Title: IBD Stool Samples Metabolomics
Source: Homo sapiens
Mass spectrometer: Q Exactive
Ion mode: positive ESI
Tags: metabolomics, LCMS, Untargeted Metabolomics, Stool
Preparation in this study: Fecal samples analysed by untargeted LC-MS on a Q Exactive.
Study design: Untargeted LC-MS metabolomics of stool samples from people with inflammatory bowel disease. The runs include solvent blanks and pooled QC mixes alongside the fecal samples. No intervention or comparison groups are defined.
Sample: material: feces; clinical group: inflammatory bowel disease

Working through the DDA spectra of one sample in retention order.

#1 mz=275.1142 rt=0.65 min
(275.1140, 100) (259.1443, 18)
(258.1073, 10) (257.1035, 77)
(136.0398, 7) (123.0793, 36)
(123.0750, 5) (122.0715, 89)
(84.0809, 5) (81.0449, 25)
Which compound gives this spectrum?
Ion C13H15N4O3+, likely [M+H]+ of C13H14N4O3; structure open. Confidence 0.79.
Chance of each structure for C13H14N4O3 [M+H]+: Cc1ncc(CNc2cc(C(=O)O)ccc2O)c(N)n1 (in silico), p=10%; other, p=90%
Peak formulas, by exact mass: 81.0449 C4H5N2+ loss of C9H10N2O3; 84.0809 C5H10N+ loss of C8H5N3O3; 122.0715 C6H8N3+ loss of C7H7NO3; 123.0793 C6H9N3+•; 136.0398 C7H6NO2+ loss of C6H9N3O; 257.1035 C13H13N4O2+ loss of H2O; 275.1140 C13H15N4O3+ precursor

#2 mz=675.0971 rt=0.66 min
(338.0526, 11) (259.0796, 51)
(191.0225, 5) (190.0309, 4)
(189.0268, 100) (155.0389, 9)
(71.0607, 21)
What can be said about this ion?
No confident match or formula.

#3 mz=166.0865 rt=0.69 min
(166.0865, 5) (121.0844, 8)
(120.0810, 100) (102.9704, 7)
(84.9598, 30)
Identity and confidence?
Composition C9H12NO2+; not identified further. May be an in-source fragment. Confidence 1.00.
Peak formulas, by exact mass: 120.0810 C8H10N+ loss of CH2O2; 166.0865 C9H12NO2+ precursor

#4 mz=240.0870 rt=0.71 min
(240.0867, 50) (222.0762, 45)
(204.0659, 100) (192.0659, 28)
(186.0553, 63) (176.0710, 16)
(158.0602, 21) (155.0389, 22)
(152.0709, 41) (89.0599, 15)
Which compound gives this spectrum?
Ion C11H14NO5+, likely [M+H]+ of C11H13NO5; structure open. Confidence 0.72.
Peak formulas, by exact mass: 89.0599 C4H9O2+ loss of C7H5NO3; 152.0709 C8H10NO2+ loss of C3H4O3; 158.0602 C10H8NO+ loss of CH6O4; 176.0710 C10H10NO2+ loss of CH2O2 + H2O; 186.0553 C11H8NO2+ loss of 3 H2O; 192.0659 C10H10NO3+ loss of CH4O2; 204.0659 C11H10NO3+ loss of 2 H2O; 222.0762 C11H12NO4+ loss of H2O; 240.0867 C11H14NO5+ precursor

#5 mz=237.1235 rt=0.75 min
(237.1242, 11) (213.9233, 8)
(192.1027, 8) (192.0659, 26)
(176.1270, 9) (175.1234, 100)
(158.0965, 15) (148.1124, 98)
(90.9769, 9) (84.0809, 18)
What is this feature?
Composition C12H17N2O3+; not identified further. Confidence 1.00.
Chance of each structure for C12H18N2O4 [M+H-H2O]+: pyrraline, NC(CCCCn1c(C=O)ccc1CO)C(=O)O, p=25%; other, p=75%
Peak formulas, by exact mass: 84.0809 C5H10N+ loss of C7H7NO3; 148.1124 C10H14N+ loss of C2H3NO3; 158.0965 C11H12N+ loss of CH5NO3; 175.1234 C11H15N2+ loss of CH2O3; 192.0659 C10H10NO3+ loss of C2H7N; 192.1027 C11H14NO2+ loss of CH3NO; 237.1242 C12H17N2O3+ precursor

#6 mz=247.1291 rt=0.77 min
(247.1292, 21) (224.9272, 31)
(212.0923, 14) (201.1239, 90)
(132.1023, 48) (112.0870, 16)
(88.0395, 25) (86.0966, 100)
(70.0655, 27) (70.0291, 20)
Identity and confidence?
Ion C10H19N2O5+, likely [M+H]+ of C10H18N2O5; structure open. Confidence 0.93.
Chance of each structure for C10H18N2O5 [M+H]+: beta-Aspartylleucine, CC(C)CC(NC(=O)CC(N)C(=O)O)C(=O)O, p=43%; Asp-Ile, CCC(C)C(NC(=O)C(N)CC(=O)O)C(=O)O, p=3%; other, p=54%
Peak formulas, by exact mass: 70.0291 C3H4NO+ loss of C7H15NO4; 70.0655 C4H8N+ loss of C6H11NO5; 86.0966 C5H12N+ loss of C5H7NO5; 88.0395 C3H6NO2+ loss of C7H13NO3; 132.1023 C6H14NO2+ loss of C4H5NO3; 201.1239 C9H17N2O3+ loss of CH2O2; 212.0923 C10H14NO4+ loss of H2O + NH3; 247.1292 C10H19N2O5+ precursor

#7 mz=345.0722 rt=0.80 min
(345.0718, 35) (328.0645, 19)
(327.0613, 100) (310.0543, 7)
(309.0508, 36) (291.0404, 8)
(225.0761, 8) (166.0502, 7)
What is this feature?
Ion formula probably C16H13N2O7+. Confidence 0.60.
Peak formulas, by exact mass: 166.0502 C8H8NO3+ loss of C8H5NO4; 309.0508 C16H9N2O5+ loss of 2 H2O; 327.0613 C16H11N2O6+ loss of H2O; 345.0718 C16H13N2O7+ precursor

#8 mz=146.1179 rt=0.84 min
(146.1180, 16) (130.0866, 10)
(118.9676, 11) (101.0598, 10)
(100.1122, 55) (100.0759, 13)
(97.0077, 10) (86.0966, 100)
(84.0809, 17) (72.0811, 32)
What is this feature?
Composition C7H16NO2+; not identified further. Class: Carboxylic acids and derivatives. Confidence 1.00.
Peak formulas, by exact mass: 72.0811 C4H10N+ loss of C3H6O2; 84.0809 C5H10N+ loss of C2H6O2; 86.0966 C5H12N+ loss of C2H4O2; 100.0759 C5H10NO+ loss of C2H6O; 100.1122 C6H14N+ loss of CH2O2; 101.0598 C5H9O2+ loss of C2H7N; 130.0866 C6H12NO2+ loss of CH4; 146.1180 C7H16NO2+ precursor

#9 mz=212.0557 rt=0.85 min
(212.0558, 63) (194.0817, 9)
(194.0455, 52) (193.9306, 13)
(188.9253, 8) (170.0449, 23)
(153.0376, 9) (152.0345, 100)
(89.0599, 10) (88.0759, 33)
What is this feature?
Ion C9H10NO5+, likely [M+H]+ of C9H9NO5; structure open. Class: Benzene and substituted derivatives. Confidence 0.97.
Peak formulas, by exact mass: 152.0345 C7H6NO3+ loss of C2H4O2; 170.0449 C7H8NO4+ loss of C2H2O; 194.0455 C9H8NO4+ loss of H2O; 212.0558 C9H10NO5+ precursor

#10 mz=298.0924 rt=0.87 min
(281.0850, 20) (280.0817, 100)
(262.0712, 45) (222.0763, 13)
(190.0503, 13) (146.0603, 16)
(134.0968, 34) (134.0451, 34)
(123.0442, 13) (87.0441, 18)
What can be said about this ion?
Composition C13H16NO7+; not identified further. Confidence 0.99.
Peak formulas, by exact mass: 87.0441 C4H7O2+; 123.0442 C7H7O2+ loss of C6H9NO5; 134.0451 C4H8NO4+ loss of C9H8O3; 134.0968 C9H12N+ loss of C4H4O7; 146.0603 C9H8NO+ loss of C4H8O6; 190.0503 C10H8NO3+ loss of C3H8O4; 222.0763 C11H12NO4+ loss of C2H4O3; 262.0712 C13H12NO5+ loss of 2 H2O; 280.0817 C13H14NO6+ loss of H2O

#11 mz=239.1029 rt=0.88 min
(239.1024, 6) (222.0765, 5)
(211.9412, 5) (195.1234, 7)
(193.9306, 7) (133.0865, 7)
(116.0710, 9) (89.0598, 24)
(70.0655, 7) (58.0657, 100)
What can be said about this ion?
Ion C11H15N2O4+, likely [M+H]+ of C11H14N2O4; structure open. Confidence 0.81.
Peak formulas, by exact mass: 58.0657 C3H8N+ loss of C8H7NO4; 70.0655 C4H8N+ loss of C7H7NO4; 89.0598 C4H9O2+ loss of C7H6N2O2; 116.0710 C5H10NO2+ loss of C6H5NO2; 222.0765 C11H12NO4+ loss of NH3; 239.1024 C11H15N2O4+ precursor

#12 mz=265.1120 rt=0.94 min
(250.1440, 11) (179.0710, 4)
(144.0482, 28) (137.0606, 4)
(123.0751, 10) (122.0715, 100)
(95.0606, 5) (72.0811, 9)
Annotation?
Composition C12H17N4OS+; not identified further. Class: Diazines. Confidence 1.00.
Peak formulas, by exact mass: 72.0811 C4H10N+ loss of C8H7N3OS; 95.0606 C5H7N2+ loss of C7H10N2OS; 122.0715 C6H8N3+ loss of C6H9NOS; 144.0482 C6H10NOS+ loss of C6H7N3

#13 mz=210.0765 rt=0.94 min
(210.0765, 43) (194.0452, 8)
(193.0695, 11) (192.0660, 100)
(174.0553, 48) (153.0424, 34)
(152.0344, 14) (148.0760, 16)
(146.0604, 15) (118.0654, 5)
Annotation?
Ion C10H12NO4+, likely [M+H]+ of C10H11NO4; structure open. Confidence 0.92.
Chance of each structure for C10H11NO4 [M+H]+: CC(=O)CNc1cc(C(=O)O)ccc1O, p=24%; other, p=76%
Peak formulas, by exact mass: 118.0654 C8H8N+ loss of C2H4O4; 146.0604 C9H8NO+ loss of CH2O2 + H2O; 148.0760 C9H10NO+ loss of CH2O3; 152.0344 C7H6NO3+ loss of C3H6O; 153.0424 C7H7NO3+•; 174.0553 C10H8NO2+ loss of 2 H2O; 192.0660 C10H10NO3+ loss of H2O; 194.0452 C9H8NO4+ loss of CH4; 210.0765 C10H12NO4+ precursor

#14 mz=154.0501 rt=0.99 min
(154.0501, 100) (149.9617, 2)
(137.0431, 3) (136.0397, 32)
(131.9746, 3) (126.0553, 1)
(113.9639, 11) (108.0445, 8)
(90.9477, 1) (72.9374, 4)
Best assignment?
Ion C7H8NO3+, likely [M+H]+ of C7H7NO3; structure open. Class: Benzene and substituted derivatives. Confidence 0.96.
Chance of each structure for C7H7NO3 [M+H]+: 5-Aminosalicylic acid, Nc1ccc(O)c(C(=O)O)c1, p=32%; Iso-maleimycin, O=C1NC(=O)C2=C1CC(O)C2, p=6%; 2-Amino-5-hydroxybenzoic acid, Nc1ccc(O)cc1C(=O)O, p=6%; 3-Hydroxyanthranilic acid, Nc1c(O)cccc1C(=O)O, p=6%; other, p=50%
Peak formulas, by exact mass: 108.0445 C6H6NO+ loss of CH2O2; 126.0553 C6H8NO2+ loss of CO; 136.0397 C7H6NO2+ loss of H2O; 154.0501 C7H8NO3+ precursor

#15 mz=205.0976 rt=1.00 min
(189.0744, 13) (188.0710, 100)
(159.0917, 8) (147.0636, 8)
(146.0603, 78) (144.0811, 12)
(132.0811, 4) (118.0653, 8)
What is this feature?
Level 2: Tryptophan | C11H12N2O2 | [M+H]+ | NC(Cc1c[nH]c2ccccc12)C(=O)O The isomer O=C(O)CNCc1c[nH]c2ccccc12 fits about as well.
Peak formulas, by exact mass: 118.0653 C8H8N+ loss of C3H5NO2; 132.0811 C9H10N+ loss of C2H3NO2; 144.0811 C10H10N+ loss of CH3NO2; 146.0603 C9H8NO+ loss of C2H5NO; 159.0917 C10H11N2+ loss of CH2O2; 188.0710 C11H10NO2+ loss of NH3

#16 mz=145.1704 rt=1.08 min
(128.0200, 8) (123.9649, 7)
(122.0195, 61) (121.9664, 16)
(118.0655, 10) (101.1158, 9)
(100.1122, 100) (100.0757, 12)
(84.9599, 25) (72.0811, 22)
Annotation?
Ion C8H21N2+, likely [M+H]+ of C8H20N2; structure open. Class: Organonitrogen compounds. Confidence 0.92.
Peak formulas, by exact mass: 72.0811 C4H10N+ loss of C4H11N; 100.1122 C6H14N+ loss of C2H7N

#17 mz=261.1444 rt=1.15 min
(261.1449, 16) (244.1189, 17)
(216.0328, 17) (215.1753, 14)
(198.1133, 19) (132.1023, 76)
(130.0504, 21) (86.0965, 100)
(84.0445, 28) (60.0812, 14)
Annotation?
Tentative: gamma-Glutamylleucine (C11H20N2O5, [M+H]+), CC(C)CC(N=C(O)CCC(N)C(=O)O)C(=O)O, or a close isomer. Class: Organic acids and derivatives / Carboxylic acids and derivatives.
Peak formulas, by exact mass: 84.0445 C4H6NO+ loss of C7H15NO4; 86.0965 C5H12N+ loss of C6H9NO5; 130.0504 C5H8NO3+ loss of C6H13NO2; 132.1023 C6H14NO2+ loss of C5H7NO3; 198.1133 C10H16NO3+ loss of CH5NO2; 244.1189 C11H18NO5+ loss of NH3; 261.1449 C11H21N2O5+ precursor

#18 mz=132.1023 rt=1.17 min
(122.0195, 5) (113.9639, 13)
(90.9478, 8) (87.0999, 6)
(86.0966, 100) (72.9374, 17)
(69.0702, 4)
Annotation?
Ion C6H14NO2+, likely [M+H]+ of C6H13NO2; structure open. Class: Carboxylic acids and derivatives. Confidence 0.99.
Chance of each structure for C6H13NO2 [M+H]+: Leucine, CC(C)CC(N)C(=O)O, p=29%; Isoleucine, CCC(C)C(N)C(=O)O, p=12%; Norleucine, CCCCC(N)C(=O)O, p=5%; other, p=54%
Peak formulas, by exact mass: 69.0702 C5H9+ loss of CH5NO2; 86.0966 C5H12N+ loss of CH2O2

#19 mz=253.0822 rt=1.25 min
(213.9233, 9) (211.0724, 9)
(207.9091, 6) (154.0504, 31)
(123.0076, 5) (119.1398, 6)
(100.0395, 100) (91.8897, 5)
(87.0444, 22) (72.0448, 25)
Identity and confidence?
Ion C11H13N2O5+, likely [M+H]+ of C11H12N2O5; structure open. Confidence 0.96.
Chance of each structure for C11H12N2O5 [M+H]+: 5-[(2-acetamidoacetyl)amino]-2-hydroxybenzoic acid, CC(=O)NCC(=O)Nc1ccc(O)c(C(=O)O)c1, p=25%; 2-[(2-acetamidoacetyl)amino]-5-hydroxybenzoic acid, CC(=O)NCC(=O)Nc1ccc(O)cc1C(=O)O, p=4%; other, p=71%
Peak formulas, by exact mass: 72.0448 C3H6NO+ loss of C8H7NO4; 87.0444 C4H7O2+ loss of C7H6N2O3; 100.0395 C4H6NO2+ loss of C7H7NO3; 154.0504 C7H8NO3+ loss of C4H5NO2; 211.0724 C9H11N2O4+ loss of C2H2O

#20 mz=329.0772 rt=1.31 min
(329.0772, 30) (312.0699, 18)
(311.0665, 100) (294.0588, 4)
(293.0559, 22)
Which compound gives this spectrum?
Ion C16H13N2O6+, likely [M+H]+ of C16H12N2O6; structure open. Confidence 0.94.
Chance of each structure for C16H12N2O6 [M+H]+: Actinocin, Cc1c2oc3c(C)ccc(C(=O)O)c3nc-2c(C(=O)O)c(N)c1=O, p=16%; O=C(O)c1cccc(N=CC=Nc2cccc(C(=O)O)c2O)c1O, p=10%; O=C(O)c1cc(N=CC=Nc2ccc(O)c(C(=O)O)c2)ccc1O, p=5%; O=C(O)c1ccc(N=CC=Nc2ccc(C(=O)O)c(O)c2)cc1O, p=4%; other, p=65%
Peak formulas, by exact mass: 293.0559 C16H9N2O4+ loss of 2 H2O; 311.0665 C16H11N2O5+ loss of H2O; 329.0772 C16H13N2O6+ precursor

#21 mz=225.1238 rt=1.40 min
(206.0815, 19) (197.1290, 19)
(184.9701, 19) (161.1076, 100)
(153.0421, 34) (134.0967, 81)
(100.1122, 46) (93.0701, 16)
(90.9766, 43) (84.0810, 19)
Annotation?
Composition C11H17N2O3+; not identified further. Confidence 0.94.
Chance of each structure for C11H16N2O3 [M+H]+: 2-amino-6-(2-formylpyrrol-1-yl)hexanoic acid, NC(CCCCn1cccc1C=O)C(=O)O, p=10%; other, p=90%
Peak formulas, by exact mass: 84.0810 C5H10N+ loss of C6H7NO3; 93.0701 C7H9+ loss of C4H8N2O3; 100.1122 C6H14N+ loss of C5H3NO3; 134.0967 C9H12N+ loss of C2H5NO3; 153.0421 C7H7NO3+•; 161.1076 C10H13N2+ loss of CH2O2 + H2O; 197.1290 C10H17N2O2+ loss of CO

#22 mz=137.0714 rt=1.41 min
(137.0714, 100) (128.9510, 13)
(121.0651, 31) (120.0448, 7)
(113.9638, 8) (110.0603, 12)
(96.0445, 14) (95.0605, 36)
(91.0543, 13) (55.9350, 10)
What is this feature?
Composition C7H9N2O+; not identified further. Confidence 0.91.
Peak formulas, by exact mass: 95.0605 C5H7N2+ loss of C2H2O; 96.0445 C5H6NO+ loss of C2H3N; 110.0603 C6H8NO+ loss of HCN; 120.0448 C7H6NO+ loss of NH3; 137.0714 C7H9N2O+ precursor

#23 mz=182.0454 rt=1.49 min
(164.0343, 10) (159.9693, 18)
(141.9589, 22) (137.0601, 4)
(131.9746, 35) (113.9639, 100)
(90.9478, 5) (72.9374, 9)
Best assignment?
No annotation.

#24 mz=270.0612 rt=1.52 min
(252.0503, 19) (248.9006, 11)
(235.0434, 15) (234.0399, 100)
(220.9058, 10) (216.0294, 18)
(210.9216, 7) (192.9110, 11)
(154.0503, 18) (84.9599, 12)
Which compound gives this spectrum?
Ion C11H12NO7+, likely [M+H]+ of C11H11NO7; structure open. Class: Benzene and substituted derivatives. Confidence 0.96.
Peak formulas, by exact mass: 154.0503 C7H8NO3+ loss of C4H4O4; 216.0294 C11H6NO4+ loss of 3 H2O; 234.0399 C11H8NO5+ loss of 2 H2O; 252.0503 C11H10NO6+ loss of H2O

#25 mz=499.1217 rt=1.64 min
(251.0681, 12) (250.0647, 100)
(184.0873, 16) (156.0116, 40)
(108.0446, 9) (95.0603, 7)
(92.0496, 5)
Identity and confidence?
Composition C22H23N6O4S2+; not identified further. Class: Benzene and substituted derivatives. Confidence 0.99.
Peak formulas, by exact mass: 92.0496 C6H6N+; 95.0603 C5H7N2+; 108.0446 C6H6NO+; 156.0116 C6H6NO2S+

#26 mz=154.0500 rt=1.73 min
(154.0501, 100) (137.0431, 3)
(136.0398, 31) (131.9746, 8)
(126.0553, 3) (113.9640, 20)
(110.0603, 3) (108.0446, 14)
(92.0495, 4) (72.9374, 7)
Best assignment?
Ion C7H8NO3+, likely [M+H]+ of C7H7NO3; structure open. Confidence 0.96.
Chance of each structure for C7H7NO3 [M+H]+: 5-Aminosalicylic acid, Nc1ccc(O)c(C(=O)O)c1, p=32%; Iso-maleimycin, O=C1NC(=O)C2=C1CC(O)C2, p=6%; 2-Amino-5-hydroxybenzoic acid, Nc1ccc(O)cc1C(=O)O, p=6%; 3-Hydroxyanthranilic acid, Nc1c(O)cccc1C(=O)O, p=6%; other, p=50%
Peak formulas, by exact mass: 92.0495 C6H6N+ loss of CH2O3; 108.0446 C6H6NO+ loss of CH2O2; 110.0603 C6H8NO+ loss of CO2; 126.0553 C6H8NO2+ loss of CO; 136.0398 C7H6NO2+ loss of H2O; 154.0501 C7H8NO3+ precursor

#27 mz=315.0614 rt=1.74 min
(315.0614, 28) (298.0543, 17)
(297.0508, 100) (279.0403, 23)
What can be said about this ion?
Ion C15H11N2O6+, likely [M+H]+ of C15H10N2O6; structure open. Confidence 0.96.
Peak formulas, by exact mass: 297.0508 C15H9N2O5+ loss of H2O; 315.0614 C15H11N2O6+ precursor

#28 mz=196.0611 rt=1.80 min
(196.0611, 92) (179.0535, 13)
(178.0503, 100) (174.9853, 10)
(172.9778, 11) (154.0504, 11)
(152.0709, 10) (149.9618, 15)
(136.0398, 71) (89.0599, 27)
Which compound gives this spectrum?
C9H9NO4, seen as [M+H]+; assigned to N-Acetyl Mesalazine, CC(=O)Nc1ccc(O)c(C(=O)O)c1. Class: Benzene and substituted derivatives. Confidence 0.91.
Chance of each structure for C9H9NO4 [M+H]+: N-Acetyl Mesalazine, CC(=O)Nc1ccc(O)c(C(=O)O)c1, p=91%; other, p=9%
Peak formulas, by exact mass: 136.0398 C7H6NO2+ loss of C2H4O2; 152.0709 C8H10NO2+ loss of CO2; 154.0504 C7H8NO3+ loss of C2H2O; 178.0503 C9H8NO3+ loss of H2O; 196.0611 C9H10NO4+ precursor

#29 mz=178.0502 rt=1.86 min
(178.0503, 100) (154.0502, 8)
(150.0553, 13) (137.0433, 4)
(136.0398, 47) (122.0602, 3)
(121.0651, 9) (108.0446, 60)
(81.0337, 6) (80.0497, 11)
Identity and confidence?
Composition C9H8NO3+; not identified further. Class: Benzene and substituted derivatives. Confidence 1.00.
Peak formulas, by exact mass: 80.0497 C5H6N+ loss of C4H2O3; 81.0337 C5H5O+ loss of C4H3NO2; 108.0446 C6H6NO+ loss of C3H2O2; 122.0602 C7H8NO+ loss of C2O2; 136.0398 C7H6NO2+ loss of C2H2O; 150.0553 C8H8NO2+ loss of CO; 178.0503 C9H8NO3+ precursor

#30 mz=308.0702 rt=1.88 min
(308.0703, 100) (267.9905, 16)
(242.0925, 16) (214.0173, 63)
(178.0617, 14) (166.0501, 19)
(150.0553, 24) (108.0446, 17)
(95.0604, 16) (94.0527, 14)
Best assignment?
Ion C13H14N3O4S+, likely [M+H]+ of C13H13N3O4S; structure open. Class: Benzene and substituted derivatives. Confidence 0.95.
Chance of each structure for C13H13N3O4S [M+H]+: O=C(CO)Nc1ccc(S(=O)(=O)Nc2ccccn2)cc1 (in silico), p=22%; other, p=78%
Peak formulas, by exact mass: 94.0527 C5H6N2+•; 95.0604 C5H7N2+; 108.0446 C6H6NO+; 150.0553 C8H8NO2+ loss of C5H6N2O2S; 166.0501 C8H8NO3+ loss of C5H6N2OS; 178.0617 C8H8N3O2+ loss of C5H6O2S; 214.0173 C8H8NO4S+ loss of C5H6N2; 242.0925 C13H12N3O2+ loss of H2O2S; 308.0703 C13H14N3O4S+ precursor

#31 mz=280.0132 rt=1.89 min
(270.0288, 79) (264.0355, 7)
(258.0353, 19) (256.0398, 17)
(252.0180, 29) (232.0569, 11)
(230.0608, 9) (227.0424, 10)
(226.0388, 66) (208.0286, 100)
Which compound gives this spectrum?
Not annotated.

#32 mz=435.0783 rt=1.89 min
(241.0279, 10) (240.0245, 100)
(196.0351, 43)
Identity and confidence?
Not annotated.

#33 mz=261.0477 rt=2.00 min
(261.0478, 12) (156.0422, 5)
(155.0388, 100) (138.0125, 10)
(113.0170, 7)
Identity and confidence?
Ion C8H13N4O2S2+, likely [M+H]+ of C8H12N4O2S2; structure open. Class: Azoles. Confidence 0.97.
Chance of each structure for C8H12N4O2S2 [M+H]+: NC(N)=Nc1nc(CSCCC(=O)O)cs1, p=48%; COC(=O)CSCc1csc(N=C(N)N)n1 (in silico), p=8%; other, p=44%
Peak formulas, by exact mass: 113.0170 C4H5N2S+ loss of C4H8N2O2S; 138.0125 C5H4N3S+ loss of C3H9NO2S; 155.0388 C5H7N4S+ loss of C3H6O2S; 261.0478 C8H13N4O2S2+ precursor

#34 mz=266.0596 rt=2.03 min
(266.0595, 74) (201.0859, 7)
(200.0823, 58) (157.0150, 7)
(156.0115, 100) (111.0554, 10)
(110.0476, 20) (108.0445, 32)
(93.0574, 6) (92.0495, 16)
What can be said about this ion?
Ion C11H12N3O3S+, likely [M+H]+ of C11H11N3O3S; structure open. Class: Benzene and substituted derivatives. Confidence 0.98.
Chance of each structure for C11H11N3O3S [M+H]+: 5-Hydroxysulfapyridine, Nc1ccc(S(=O)(=O)Nc2ccc(O)cn2)cc1, p=28%; Nc1ccc(S(=O)(=O)Nc2ncccc2O)cc1 (in silico), p=5%; other, p=67%
Peak formulas, by exact mass: 92.0495 C6H6N+ loss of C5H6N2O3S; 108.0445 C6H6NO+ loss of C5H6N2O2S; 110.0476 C5H6N2O+•; 111.0554 C5H7N2O+ loss of C6H5NO2S; 156.0115 C6H6NO2S+ loss of C5H6N2O; 200.0823 C11H10N3O+ loss of H2O2S; 266.0595 C11H12N3O3S+ precursor

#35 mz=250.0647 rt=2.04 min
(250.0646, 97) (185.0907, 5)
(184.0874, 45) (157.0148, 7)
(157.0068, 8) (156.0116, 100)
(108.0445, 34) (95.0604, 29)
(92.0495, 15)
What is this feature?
Putatively Sulfapyridine (C11H11N3O2S, [M+H]+): Nc1ccc(S(=O)(=O)Nc2ccccn2)cc1. Class: Benzenoids / Benzene and substituted derivatives.
Peak formulas, by exact mass: 92.0495 C6H6N+ loss of C5H6N2O2S; 95.0604 C5H7N2+ loss of C6H5NO2S; 108.0445 C6H6NO+ loss of C5H6N2OS; 156.0116 C6H6NO2S+ loss of C5H6N2; 157.0068 C5H5N2O2S+ loss of C6H7N; 184.0874 C11H10N3+ loss of H2O2S; 250.0646 C11H12N3O2S+ precursor

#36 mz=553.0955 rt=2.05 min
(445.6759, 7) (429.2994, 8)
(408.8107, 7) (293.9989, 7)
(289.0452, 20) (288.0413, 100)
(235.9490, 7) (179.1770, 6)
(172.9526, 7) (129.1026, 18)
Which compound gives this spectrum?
Unknown.

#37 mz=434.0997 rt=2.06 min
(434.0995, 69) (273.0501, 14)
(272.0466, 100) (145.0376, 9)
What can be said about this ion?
Ion C17H21N3NaO7S+, likely [M+Na]+ of C17H21N3O7S; structure open. Another ion of the same compound would help confirm this. Confidence 0.92.
Peak formulas, by exact mass: 145.0376 C6H6N2NaO+; 272.0466 C11H11N3NaO2S+ loss of C6H10O5; 434.0995 C17H21N3NaO7S+ precursor

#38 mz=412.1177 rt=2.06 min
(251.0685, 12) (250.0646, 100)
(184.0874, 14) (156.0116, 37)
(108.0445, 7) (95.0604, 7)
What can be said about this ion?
Ion C17H22N3O7S+, likely [M+H]+ of C17H21N3O7S; structure open. Confidence 0.98.
Chance of each structure for C17H21N3O7S [M+H]+: O=S(=O)(Nc1ccccn1)c1ccc(NC2OC(CO)C(O)C(O)C2O)cc1, p=25%; Nc1ccc(S(=O)(=O)N(c2ccccn2)C2OC(CO)C(O)C(O)C2O)cc1 (in silico), p=5%; other, p=70%
Peak formulas, by exact mass: 95.0604 C5H7N2+; 108.0445 C6H6NO+; 156.0116 C6H6NO2S+; 184.0874 C11H10N3+; 250.0646 C11H12N3O2S+ loss of C6H10O5
